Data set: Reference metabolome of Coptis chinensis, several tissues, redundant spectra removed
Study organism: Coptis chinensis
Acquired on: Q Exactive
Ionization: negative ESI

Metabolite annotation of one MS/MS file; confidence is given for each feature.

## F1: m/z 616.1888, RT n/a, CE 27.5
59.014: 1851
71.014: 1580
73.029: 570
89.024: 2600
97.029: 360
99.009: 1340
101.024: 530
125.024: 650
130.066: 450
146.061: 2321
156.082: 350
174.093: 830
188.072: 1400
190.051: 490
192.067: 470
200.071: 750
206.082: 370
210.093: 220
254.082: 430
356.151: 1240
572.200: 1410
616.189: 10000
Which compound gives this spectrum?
Composition C26H34NO16-; not identified further. Confidence 0.97.
Fragment ions: 616.189: C26H34NO16- precursor; 572.200: C25H34NO14-; 356.151: C20H22NO5-; 254.082: C15H12NO3-; 210.093: C14H12NO-; 206.082: C11H12NO3-; 200.071: C12H10NO2-; 192.067: C10H10NO3-; 190.051: C10H8NO3-; 188.072: C11H10NO2-; 174.093: C11H12NO-; 156.082: C11H10N-; 146.061: C9H8NO-; 130.066: C9H8N-; 125.024: C6H5O3-; 101.024: C4H5O3-; 99.009: C4H3O3-; 97.029: C5H5O2-; 89.024: C3H5O3-; 73.029: C3H5O2-; 71.014: C3H3O2-; 59.014: C2H3O2-

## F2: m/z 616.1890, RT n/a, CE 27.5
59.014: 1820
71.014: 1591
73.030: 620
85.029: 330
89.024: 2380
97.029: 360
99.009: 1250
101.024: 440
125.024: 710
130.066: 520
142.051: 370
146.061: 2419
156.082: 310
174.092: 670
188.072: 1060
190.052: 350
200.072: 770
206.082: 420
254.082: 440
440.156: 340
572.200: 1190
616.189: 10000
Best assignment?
Composition C26H34NO16-; not identified further. Confidence 0.97.
Fragment ions: 616.189: C26H34NO16- precursor; 572.200: C25H34NO14-; 440.156: C20H26NO10-; 254.082: C15H12NO3-; 206.082: C11H12NO3-; 200.072: C12H10NO2-; 190.052: C10H8NO3-; 188.072: C11H10NO2-; 174.092: C11H12NO-; 156.082: C11H10N-; 146.061: C9H8NO-; 142.051: C6H8NO3-; 130.066: C9H8N-; 125.024: C6H5O3-; 101.024: C4H5O3-; 99.009: C4H3O3-; 97.029: C5H5O2-; 89.024: C3H5O3-; 85.029: C4H5O2-; 73.030: C3H5O2-; 71.014: C3H3O2-; 59.014: C2H3O2-

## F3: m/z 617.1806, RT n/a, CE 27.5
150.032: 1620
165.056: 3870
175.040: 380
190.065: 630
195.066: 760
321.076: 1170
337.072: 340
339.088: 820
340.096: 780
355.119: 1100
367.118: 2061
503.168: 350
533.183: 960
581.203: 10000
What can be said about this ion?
No confident match or formula.

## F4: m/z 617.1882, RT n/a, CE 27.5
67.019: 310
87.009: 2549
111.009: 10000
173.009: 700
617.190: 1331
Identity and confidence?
Best formula C30H34O14 as [M-H]-; not identified further.
Fragment ions: 617.190: C30H33O14- precursor; 173.009: C6H5O6-; 111.009: C5H3O3-; 87.009: C3H3O3-

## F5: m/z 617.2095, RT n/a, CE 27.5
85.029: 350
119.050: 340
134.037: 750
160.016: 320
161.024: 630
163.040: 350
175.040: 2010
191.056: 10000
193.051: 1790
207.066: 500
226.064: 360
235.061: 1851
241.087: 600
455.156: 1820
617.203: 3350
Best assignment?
Best ion formula, uncertain: C27H37O16-. Confidence 0.84.
Fragment ions: 617.203: C27H37O16- precursor; 455.156: C21H27O11-; 241.087: C15H13O3-; 235.061: C12H11O5-; 207.066: C11H11O4-; 193.051: C10H9O4-; 191.056: C7H11O6-; 175.040: C10H7O3-; 161.024: C9H5O3-
